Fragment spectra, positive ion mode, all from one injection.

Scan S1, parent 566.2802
59.050: 3
69.034: 100 (C4H5O+)
87.044: 12 (C4H7O2+)
101.060: 5 (C5H9O2+)
105.054: 1
119.070: 3
155.070: 38 (C8H11O3+)
173.081: 6 (C8H13O4+)
187.096: 2
191.091: 1
205.107: 3
241.107: 3
259.117: 6 (C12H19O6+)
291.144: 3
345.155: 2
Annotation: Likely formula C25H40O13 ([M+NH4]+, ion C25H44NO13+). Likely class: Carboxylic acids and derivatives. (p = 0.99). Observed at 5.3 min.
Candidates for C25H40O13 [M+NH4]+, with the chance of each: COC(=O)CC(C)OC(=O)CC(C)OC(=O)CC(C)OC(=O)CC(C)OC(=O)CC(C)OC(=O)CC(C)O (in silico) 0.20; something else 0.80

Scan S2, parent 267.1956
57.070: 14 (C4H9+)
67.055: 15 (C5H7+)
69.070: 16 (C5H9+)
79.054: 7 (C6H7+)
81.070: 16 (C6H9+)
83.086: 9 (C6H11+)
85.101: 50 (C6H13+)
91.054: 21 (C7H7+)
93.070: 33 (C7H9+)
95.049: 8 (C6H7O+)
95.086: 20 (C7H11+)
105.070: 11 (C8H9+)
107.086: 9 (C8H11+)
109.101: 17 (C8H13+)
113.096: 83 (C7H13O+)
119.085: 25 (C9H11+)
121.101: 8 (C9H13+)
133.101: 32 (C10H13+)
137.096: 16 (C9H13O+)
145.101: 7 (C11H13+)
147.116: 8 (C11H15+)
151.112: 25 (C10H15O+)
165.127: 22 (C11H17O+)
169.122: 8 (C10H17O2+ (loss of C6H10O))
203.180: 25 (C15H23+ (loss of CH2O2 + H2O))
221.190: 100 (C15H25O+ (loss of CH2O2))
249.185: 37 (C16H25O2+ (loss of H2O))
267.195: 58 (C16H27O3+ precursor)
Annotation: Composition C16H27O3+; not identified further. (p = 1.00). Observed at 5.5 min.

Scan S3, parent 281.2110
55.018: 13
55.055: 25 (C4H7+)
67.055: 21 (C5H7+)
69.034: 12 (C4H5O+)
69.070: 39 (C5H9+)
79.054: 23 (C6H7+)
81.070: 43 (C6H9+)
83.086: 57 (C6H11+)
91.054: 15 (C7H7+)
93.070: 39 (C7H9+)
95.085: 66 (C7H11+)
107.086: 26 (C8H11+)
109.101: 49 (C8H13+)
111.080: 32 (C7H11O+)
119.085: 34 (C9H11+)
121.101: 27 (C9H13+)
123.080: 20 (C8H11O+)
125.096: 24 (C8H13O+)
133.101: 38 (C10H13+)
135.116: 18 (C10H15+)
137.096: 100 (C9H13O+)
139.111: 37 (C9H15O+)
147.117: 12 (C11H15+)
151.111: 20 (C10H15O+)
221.190: 23
231.174: 13
249.185: 70
281.214: 67 (C17H29O3+ precursor)
Annotation: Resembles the [M+H]+ spectrum of FA 18:3;O (m/z 295.2268); the precursor differs by -CH2. Formula C17H28O3, [M+H]+. The scaffold is a hypothesis. Observed at 5.5 min.

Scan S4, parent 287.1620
67.055: 6 (C5H7+)
68.892: 6
69.034: 8 (C4H5O+)
91.054: 7 (C7H7+)
93.070: 7 (C7H9+)
107.085: 11 (C8H11+)
109.101: 8 (C8H13+)
111.080: 6 (C7H11O+)
133.101: 7 (C10H13+)
135.080: 11 (C9H11O+)
145.101: 6 (C11H13+)
147.117: 9 (C11H15+)
149.096: 7 (C10H13O+)
151.894: 5
173.132: 7 (C13H17+)
185.133: 7 (C14H17+)
187.023: 7
269.192: 7
269.225: 8
287.161: 100 (C16H24NaO3+ precursor)
Annotation: Composition C16H24NaO3+; not identified further. This ion alone may not settle the call. (p = 0.93). Observed at 5.5 min.

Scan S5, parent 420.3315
57.070: 6 (C4H9+)
59.050: 7 (C3H7O+)
69.070: 12 (C5H9+)
81.070: 3
83.085: 13 (C6H11+)
89.060: 54
93.070: 10 (C7H9+)
95.085: 35 (C7H11+)
97.065: 9 (C6H9O+)
106.965: 3
107.070: 8 (C4H11O3+)
107.085: 20 (C8H11+)
109.101: 23 (C8H13+)
119.085: 6 (C9H11+)
121.101: 19 (C9H13+)
123.117: 5 (C9H15+)
133.086: 27
135.117: 78 (C10H15+)
139.112: 3
149.133: 8 (C11H17+)
151.097: 9 (C6H15O4+)
153.127: 14 (C10H17O+)
177.111: 7
189.241: 3
191.179: 23 (C14H23+)
195.122: 100 (C8H19O5+)
209.190: 6 (C14H25O+)
376.159: 3
Annotation: Likely formula C22H42O6 ([M+NH4]+, ion C22H46NO6+). (p = 0.91). Observed at 5.6 min.

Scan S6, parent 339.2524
57.070: 5 (C4H9+)
67.055: 7 (C5H7+)
69.070: 7 (C5H9+)
71.049: 10 (C4H7O+)
71.086: 5 (C5H11+)
81.070: 10 (C6H9+)
83.086: 5 (C6H11+)
93.070: 7 (C7H9+)
95.085: 12 (C7H11+)
97.101: 4 (C7H13+)
105.070: 6 (C8H9+)
107.085: 9 (C8H11+)
109.101: 12 (C8H13+)
121.101: 11 (C9H13+)
125.096: 9 (C8H13O+)
133.101: 8 (C10H13+)
145.101: 8 (C11H13+)
147.117: 8 (C11H15+)
149.096: 5 (C10H13O+)
151.112: 39 (C10H15O+)
161.132: 6 (C12H17+)
179.143: 6 (C12H19O+)
251.201: 11 (C16H27O2+ (loss of C4H8O2))
265.253: 6 (C18H33O+ (loss of C2H2O3))
275.236: 13 (C19H31O+ (loss of CH2O2 + H2O))
303.232: 38 (C20H31O2+ (loss of 2 H2O))
321.242: 100 (C20H33O3+ (loss of H2O))
339.251: 26 (C20H35O4+ precursor)
Annotation: Likely formula C20H34O4 ([M+H]+, ion C20H35O4+). (p = 0.79). Observed at 5.7 min.

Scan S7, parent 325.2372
55.018: 32
55.055: 25 (C4H7+)
57.034: 13 (C3H5O+)
67.055: 22 (C5H7+)
69.070: 16 (C5H9+)
79.054: 13 (C6H7+)
81.070: 36 (C6H9+)
83.086: 13 (C6H11+)
85.101: 10 (C6H13+)
93.070: 22 (C7H9+)
95.085: 29 (C7H11+)
97.101: 23 (C7H13+)
107.085: 23 (C8H11+)
109.101: 28 (C8H13+)
113.096: 11 (C7H13O+)
121.101: 26 (C9H13+)
123.117: 18 (C9H15+)
125.096: 100 (C8H13O+)
135.117: 23 (C10H15+)
141.127: 22 (C9H17O+)
149.132: 9 (C11H17+)
155.107: 33 (C9H15O2+)
205.195: 13
215.179: 9
223.205: 21
233.190: 12 (C16H25O+ (loss of C3H8O3))
251.200: 29 (C16H27O2+ (loss of C3H6O2))
325.238: 31 (C19H33O4+ precursor)
Annotation: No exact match. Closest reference: MG 16:1 ([M+H-H2O]+ 311.2581), shifted by +13.9793 (+O -H2). Ion formula C19H33O4+. The formula is firmer than the structure. Observed at 5.7 min.

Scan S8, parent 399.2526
67.055: 6 (C5H7+)
81.070: 5 (C6H9+)
95.049: 9 (C6H7O+)
95.085: 4
105.070: 4
107.085: 4
109.101: 100 (C8H13+)
119.085: 12 (C9H11+)
127.112: 4
131.085: 4
133.101: 5 (C10H13+)
137.097: 3
145.101: 4 (C11H13+)
147.080: 7 (C10H11O+)
157.102: 3
159.080: 9 (C11H11O+)
161.096: 3
172.088: 4
173.096: 15 (C12H13O+)
173.132: 5 (C13H17+)
179.106: 4
183.117: 5 (C14H15+)
186.104: 3
201.128: 11 (C14H17O+)
211.112: 7 (C15H15O+)
229.122: 7 (C15H17O2+)
381.240: 14
399.253: 12 (C25H35O4+ precursor)
Annotation: Composition C25H35O4+; not identified further. Likely class: Prenol lipids. (p = 0.97). Observed at 5.9 min.

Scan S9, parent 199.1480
68.972: 3
69.070: 5 (C5H9+)
74.097: 5
79.054: 5 (C6H7+)
79.918: 3
83.086: 5 (C6H11+)
91.054: 4 (C7H7+)
93.070: 6 (C7H9+)
105.070: 7 (C8H9+ (loss of C7H10))
119.086: 7 (C9H11+ (loss of C6H8))
129.070: 6 (C10H9+ (loss of C5H10))
131.085: 4 (C10H11+ (loss of C5H8))
143.085: 42 (C11H11+ (loss of C4H8))
157.101: 35 (C12H13+ (loss of C3H6))
165.993: 4
171.117: 11 (C13H15+ (loss of C2H4))
184.125: 4
199.148: 100 (C15H19+ precursor)
Annotation: Composition C15H19+; not identified further. (p = 1.00). Observed at 6.0 min.

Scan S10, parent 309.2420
55.055: 34 (C4H7+)
67.055: 41 (C5H7+)
69.070: 90 (C5H9+)
79.054: 37 (C6H7+)
81.070: 100 (C6H9+)
83.049: 54 (C5H7O+)
83.086: 26 (C6H11+)
93.070: 54 (C7H9+)
95.085: 78 (C7H11+)
97.065: 23 (C6H9O+)
97.101: 20 (C7H13+)
99.080: 20 (C6H11O+)
105.070: 25 (C8H9+)
107.085: 53 (C8H11+)
109.101: 28 (C8H13+)
119.085: 24 (C9H11+)
121.101: 50 (C9H13+)
125.096: 72 (C8H13O+)
133.101: 25 (C10H13+)
135.117: 65 (C10H15+)
147.116: 33 (C11H15+)
149.132: 25 (C11H17+)
159.116: 16 (C12H15+)
161.132: 31 (C12H17+)
171.117: 19
259.206: 20
277.216: 71
309.242: 49 (C19H33O3+ precursor)
Annotation: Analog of FA 18:2;O; mass difference +12.0000, +C. That gives C19H32O3 ([M+H]+). The scaffold is a hypothesis. Observed at 6.0 min.

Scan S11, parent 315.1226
68.998: 2
69.070: 3
81.070: 5 (C6H9+)
91.054: 3
93.070: 3
95.085: 3
103.054: 2
105.070: 4
107.086: 4 (C8H11+)
109.101: 3
115.113: 2
121.101: 2
131.049: 7 (C9H7O+)
131.085: 3
143.085: 2
150.031: 3
159.117: 3
168.042: 3
173.132: 3
187.112: 21 (C13H15O+)
196.036: 7
211.060: 100 (C10H11O5+)
211.080: 5
213.129: 2
214.047: 6
269.189: 3
297.185: 3
315.122: 32 (C18H19O5+ precursor)
Annotation: Likely formula C18H18O5 ([M+H]+, ion C18H19O5+). (p = 0.98). Observed at 6.1 min.

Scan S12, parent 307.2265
55.055: 6 (C4H7+)
67.054: 9 (C5H7+)
69.070: 12 (C5H9+)
71.049: 7 (C4H7O+)
71.086: 11 (C5H11+)
81.070: 22 (C6H9+)
93.070: 12 (C7H9+)
95.049: 10 (C6H7O+)
95.086: 22 (C7H11+)
97.064: 6 (C6H9O+)
99.080: 8 (C6H11O+)
105.070: 9 (C8H9+)
107.085: 14 (C8H11+)
109.065: 22 (C7H9O+)
109.101: 13 (C8H13+)
119.085: 8 (C9H11+)
121.101: 8 (C9H13+)
133.101: 6 (C10H13+)
137.096: 55 (C9H13O+)
145.101: 6 (C11H13+)
147.117: 6 (C11H15+)
151.111: 7 (C10H15O+)
165.127: 88 (C11H17O+)
191.144: 6
251.165: 6 (C15H23O3+ (loss of C4H8))
261.220: 7
289.216: 27 (C19H29O2+ (loss of H2O))
307.226: 100 (C19H31O3+ precursor)
Annotation: Level 3: related to FA 18:4, with +CH2O (+30.0106 Da). Ion C19H31O3+, neutral C19H30O3. The scaffold is a hypothesis. Observed at 6.1 min.

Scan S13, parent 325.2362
55.055: 13 (C4H7+)
57.070: 14 (C4H9+)
67.055: 13 (C5H7+)
69.070: 27 (C5H9+)
71.086: 29 (C5H11+)
81.070: 31 (C6H9+)
83.086: 13 (C6H11+)
93.070: 15 (C7H9+)
95.086: 41 (C7H11+)
97.101: 10 (C7H13+)
99.080: 26 (C6H11O+)
107.086: 25 (C8H11+)
109.065: 14 (C7H9O+)
109.101: 27 (C8H13+)
119.086: 11 (C9H11+)
121.101: 19 (C9H13+)
123.117: 10 (C9H15+)
125.096: 10 (C8H13O+)
139.111: 12
163.148: 15 (C12H19+)
165.127: 67 (C11H17O+)
177.127: 12 (C12H17O+)
181.159: 30 (C12H21O+)
237.221: 27
261.221: 27 (C18H29O+ (loss of CH2O2 + H2O))
289.216: 46 (C19H29O2+ (loss of 2 H2O))
307.227: 100 (C19H31O3+ (loss of H2O))
325.234: 54 (C19H33O4+ precursor)
Annotation: Level 3: related to FA 18:2;O, with +CO (+27.9949 Da). That gives C19H32O4 ([M+H]+). The formula is firmer than the structure. Observed at 6.2 min.

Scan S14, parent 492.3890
55.055: 7 (C4H7+)
57.070: 19 (C4H9+)
67.055: 6 (C5H7+)
69.070: 46 (C5H9+)
71.086: 7 (C5H11+)
81.070: 16 (C6H9+)
83.086: 24 (C6H11+)
89.060: 99
93.070: 20 (C7H9+)
95.085: 29 (C7H11+)
97.101: 10 (C7H13+)
107.085: 100 (C8H11+)
109.101: 54 (C8H13+)
121.101: 98 (C9H13+)
123.117: 26 (C9H15+)
125.096: 6 (C8H13O+)
133.086: 62
135.117: 51 (C10H15+)
137.133: 10 (C10H17+)
149.132: 31 (C11H17+)
151.096: 40 (C6H15O4+)
163.148: 89 (C12H19+)
177.112: 9
177.164: 11 (C13H21+)
181.159: 7 (C12H21O+)
195.123: 73 (C8H19O5+)
219.211: 56 (C16H27+)
239.149: 56 (C10H23O6+)
Annotation: Likely formula C26H50O7 ([M+NH4]+, ion C26H54NO7+). (p = 0.93). Observed at 6.2 min.

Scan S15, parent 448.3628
57.070: 11 (C4H9+)
67.055: 5 (C5H7+)
69.070: 29 (C5H9+)
71.086: 5 (C5H11+)
81.070: 12 (C6H9+)
83.086: 14 (C6H11+)
89.060: 60
93.070: 10 (C7H9+)
95.086: 18 (C7H11+)
97.101: 7 (C7H13+)
107.070: 8 (C4H11O3+)
107.085: 59 (C8H11+)
109.101: 34 (C8H13+)
111.117: 4 (C8H15+)
121.101: 59 (C9H13+)
123.117: 17 (C9H15+)
125.096: 4 (C8H13O+)
133.086: 29
135.117: 30 (C10H15+)
137.132: 4 (C10H17+)
139.112: 5 (C9H15O+)
149.132: 18 (C11H17+)
151.096: 19 (C6H15O4+)
163.148: 52 (C12H19+)
177.112: 5
177.164: 6 (C13H21+)
195.122: 100 (C8H19O5+)
219.211: 28 (C16H27+)
Annotation: Likely formula C24H46O6 ([M+NH4]+, ion C24H50NO6+). (p = 0.97). Observed at 6.2 min.

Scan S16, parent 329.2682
67.055: 43 (C5H7+)
69.070: 22 (C5H9+)
71.049: 14 (C4H7O+)
81.070: 92 (C6H9+)
83.086: 23 (C6H11+)
85.065: 14 (C5H9O+)
93.070: 23 (C7H9+)
95.086: 94 (C7H11+)
97.065: 13 (C6H9O+)
97.101: 20 (C7H13+)
105.070: 15 (C8H9+)
107.085: 30 (C8H11+)
109.101: 70 (C8H13+)
119.086: 12 (C9H11+)
121.101: 35 (C9H13+)
123.117: 40 (C9H15+)
133.101: 14 (C10H13+)
135.117: 34 (C10H15+)
137.133: 22 (C10H17+)
147.117: 19 (C11H15+)
149.132: 22 (C11H17+)
161.132: 20 (C12H17+)
163.148: 14 (C12H19+)
165.127: 12 (C11H17O+)
219.211: 13 (C16H27+)
243.210: 22 (C18H27+ (loss of CH10O4))
261.221: 40 (C18H29O+ (loss of CH8O3))
279.232: 100 (C18H31O2+ (loss of CH6O2))
Annotation: Likely formula C19H36O4 ([M+H]+, ion C19H37O4+). (p = 0.87). Observed at 6.3 min.

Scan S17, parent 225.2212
53.003: 2
55.055: 12 (C4H7+)
57.034: 3
57.070: 39 (C4H9+)
67.055: 20 (C5H7+)
69.070: 29 (C5H9+)
71.049: 4
71.086: 100 (C5H11+)
73.065: 6 (C4H9O+)
81.070: 41 (C6H9+)
83.086: 15 (C6H11+)
85.065: 7 (C5H9O+)
85.101: 88 (C6H13+)
87.081: 3
95.086: 53 (C7H11+)
97.101: 15 (C7H13+)
99.080: 77 (C6H11O+)
109.101: 30 (C8H13+)
111.117: 5 (C8H15+)
113.096: 70 (C7H13O+)
123.117: 24 (C9H15+)
127.111: 7 (C8H15O+ (loss of C7H14))
137.132: 11 (C10H17+ (loss of C5H12O))
141.127: 6 (C9H17O+ (loss of C6H12))
151.148: 5 (C11H19+ (loss of C4H10O))
169.100: 2
207.211: 15 (C15H27+ (loss of H2O))
225.221: 23 (C15H29O+ precursor)
Annotation: Composition C15H29O+; not identified further. (p = 1.00). Observed at 6.4 min.

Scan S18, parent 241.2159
51.939: 3
55.018: 16 (C3H3O+)
57.070: 67 (C4H9+)
67.055: 3
69.070: 5 (C5H9+)
71.086: 51 (C5H11+)
73.029: 100 (C3H5O2+)
81.070: 4 (C6H9+)
85.101: 23 (C6H13+)
95.085: 4 (C7H11+)
117.070: 5
129.070: 5
131.085: 9
143.085: 13
145.101: 4
147.117: 4
157.101: 6
169.102: 5
171.117: 9
173.132: 13
185.132: 17
199.148: 14
Annotation: Likely formula C15H28O2 ([M+H]+, ion C15H29O2+). (p = 0.93). Observed at 6.6 min.
Candidates for C15H28O2 [M+H]+, with the chance of each: Dodecyl acrylate, C=CC(=O)OCCCCCCCCCCCC 0.12; something else 0.88

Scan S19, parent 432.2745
72.020: 3
109.101: 4
119.085: 4
121.101: 7 (C9H13+)
133.101: 4
147.080: 13 (C10H11O+)
147.117: 3
149.096: 8 (C10H13O+)
154.162: 3
161.096: 30 (C11H13O+)
167.107: 7 (C10H15O2+)
187.113: 3
211.148: 6 (C16H19+)
251.179: 4 (C19H23+)
269.190: 33 (C19H25O+)
279.178: 4
297.184: 27 (C20H25O2+)
315.195: 100 (C20H27O3+)
Annotation: Composition C25H38NO5+; not identified further. Likely class: Prenol lipids. (p = 1.00). Observed at 6.7 min.

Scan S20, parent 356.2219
55.055: 3
57.070: 2
69.070: 4 (C5H9+)
76.039: 6 (C2H6NO2+)
95.085: 4 (C7H11+)
97.101: 4
109.101: 3
157.029: 2
172.016: 3
200.070: 96 (C12H10NO2+)
214.086: 4 (C13H12NO2+)
228.103: 6 (C14H14NO2+)
238.920: 2
242.118: 14 (C15H16NO2+)
245.225: 3
268.133: 5 (C17H18NO2+ (loss of C5H12O))
338.212: 9
356.222: 100 (C22H30NO3+ precursor)
Annotation: Composition C22H30NO3+; not identified further. Likely class: Pyridines and derivatives. (p = 1.00). Observed at 6.7 min.

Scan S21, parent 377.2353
55.018: 6 (C3H3O+)
57.070: 30 (C4H9+)
58.995: 2
69.070: 2
71.086: 26 (C5H11+)
73.029: 38 (C3H5O2+)
77.006: 6 (C2H5OS+)
83.086: 1
85.101: 18 (C6H13+)
86.990: 2
87.044: 14 (C4H7O2+)
89.060: 5
97.101: 1
99.117: 2
105.000: 61 (C3H5O2S+)
111.117: 1
119.016: 100 (C4H7O2S+)
123.011: 3
133.086: 2
137.027: 5 (C4H9O3S+)
177.021: 1
191.037: 8 (C7H11O4S+)
195.122: 1
345.210: 1
Annotation: Likely formula C19H36O5S ([M+H]+, ion C19H37O5S+). Likely class: Carboxylic acids and derivatives. (p = 0.89). Observed at 7.2 min.

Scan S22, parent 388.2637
58.933: 5
86.060: 100 (C4H8NO+)
117.069: 10 (C9H9+)
119.085: 18 (C9H11+)
129.070: 11 (C10H9+)
131.086: 35 (C10H11+)
143.086: 8 (C11H11+)
145.101: 42 (C11H13+)
157.101: 69 (C12H13+)
159.117: 34 (C12H15+)
171.117: 22 (C13H15+)
185.131: 8
197.133: 11 (C15H17+)
388.261: 44 (C27H34NO+ precursor)
Annotation: Composition C27H34NO+; not identified further. (p = 0.96). Observed at 7.4 min.

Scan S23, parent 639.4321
58.065: 2
72.081: 13 (C4H10N+)
86.097: 19 (C5H12N+)
100.112: 100 (C6H14N+)
114.837: 2
139.000: 2
140.144: 3
146.117: 4 (C7H16NO2+)
154.123: 3
154.159: 2
172.132: 3
200.164: 4
216.942: 2
228.160: 14 (C12H22NO3+)
233.961: 2
247.809: 2
285.217: 9 (C15H29N2O3+)
299.234: 17 (C16H31N2O3+)
327.228: 14 (C17H31N2O4+)
399.111: 3
462.052: 2
485.761: 2
611.436: 5 (C32H59N4O7+ (loss of CO))
622.143: 2
Annotation: Likely formula C33H58N4O8 ([M+H]+, ion C33H59N4O8+). Likely class: Peptidomimetics. (p = 0.97). Observed at 7.5 min.
Candidates for C33H58N4O8 [M+H]+, with the chance of each: Sporidesmolide-I, CC(C)CC1N=C(O)C(C(C)C)N=C(O)C(C(C)C)OC(=O)C(CC(C)C)N(C)C(=O)C(C(C)C)N=C(O)C(C(C)C)OC1=O 0.30; CC(C)CC1NC(=O)C(C(C)C)NC(=O)CC(C)COC(=O)C(CC(C)C)N(C)C(=O)C(C(C)C)NC(=O)C(C(C)C)OC1=O 0.15; something else 0.55

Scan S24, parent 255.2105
81.070: 6 (C6H9+)
95.085: 8 (C7H11+)
105.070: 5 (C8H9+)
107.085: 10 (C8H11+)
109.101: 5 (C8H13+)
119.085: 4 (C9H11+)
121.101: 3 (C9H13+)
131.085: 8 (C10H11+)
133.101: 3 (C10H13+)
145.102: 12 (C11H13+)
147.117: 5 (C11H15+)
147.129: 3
149.132: 3 (C11H17+)
157.101: 3 (C12H13+ (loss of C7H14))
159.117: 7 (C12H15+ (loss of C7H12))
161.132: 5 (C12H17+ (loss of C7H10))
171.116: 4 (C13H15+ (loss of C6H12))
173.132: 11 (C13H17+ (loss of C6H10))
175.149: 4 (C13H19+ (loss of C6H8))
185.132: 8 (C14H17+ (loss of C5H10))
199.148: 15 (C15H19+ (loss of C4H8))
213.163: 6 (C16H21+ (loss of C3H6))
224.250: 2
227.181: 3
255.210: 100 (C19H27+ precursor)
Annotation: Composition C19H27+; not identified further. (p = 1.00). Observed at 7.6 min.

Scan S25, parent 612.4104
57.070: 11 (C4H9+)
85.065: 5 (C5H9O+)
107.085: 5 (C8H11+)
125.059: 4 (C7H9O2+)
125.096: 12 (C8H13O+)
135.117: 7 (C10H15+)
143.070: 12 (C7H11O3+)
153.127: 5 (C10H17O+)
163.111: 7 (C11H15O+)
181.122: 17 (C11H17O2+)
199.133: 100 (C11H19O3+)
397.258: 9 (C22H37O6+)
508.570: 4
Annotation: Likely formula C33H54O9 ([M+NH4]+, ion C33H58NO9+). Likely class: Macrolides and analogues. (p = 0.98). Observed at 8.4 min.
Candidates for C33H54O9 [M+NH4]+, with the chance of each: CCC1CC2CCC(O2)C(C)C(=O)OC(CC)CC2CCC(O2)C(C)C(=O)OC(CC)CC2CCC(O2)C(C)C(=O)O1 (in silico) 0.16; something else 0.84

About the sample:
Source given for the study: environmental samples
Instrument: Q Exactive
Method: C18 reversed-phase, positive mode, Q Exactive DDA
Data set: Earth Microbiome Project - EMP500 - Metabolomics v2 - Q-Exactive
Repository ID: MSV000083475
